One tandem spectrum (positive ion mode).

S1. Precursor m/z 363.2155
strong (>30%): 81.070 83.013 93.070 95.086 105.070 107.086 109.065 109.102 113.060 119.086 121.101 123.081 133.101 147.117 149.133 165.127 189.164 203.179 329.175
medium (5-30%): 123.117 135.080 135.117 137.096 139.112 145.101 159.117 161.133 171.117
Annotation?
Tentative composition C21H31O5+. Retention 10.7 min.
Peaks: 329.175 = C20H25O4+ (loss of CH6O) | 203.179 = C15H23+ (loss of C6H8O5) | 189.164 = C14H21+ (loss of C7H10O5) | 171.117 = C13H15+ (loss of C8H16O5) | 165.127 = C11H17O+ (loss of C10H14O4) | 161.133 = C12H17+ | 159.117 = C12H15+ | 149.133 = C11H17+ | 147.117 = C11H15+ | 145.101 = C11H13+ | 139.112 = C9H15O+ | 137.096 = C9H13O+ | 135.117 = C10H15+ | 135.080 = C9H11O+ | 133.101 = C10H13+ | 123.117 = C9H15+ | 123.081 = C8H11O+ | 121.101 = C9H13+ | 119.086 = C9H11+ | 113.060 = C6H9O2+ | 109.102 = C8H13+ | 109.065 = C7H9O+ | 107.086 = C8H11+ | 105.070 = C8H9+ | 95.086 = C7H11+ | 93.070 = C7H9+ | 83.013 = C4H3O2+ | 81.070 = C6H9+

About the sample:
Study organism: Streptomyces
Mass spectrometer: Q Exactive
Run details: genotype: wild type; medium: MYM; extract: methanol
Data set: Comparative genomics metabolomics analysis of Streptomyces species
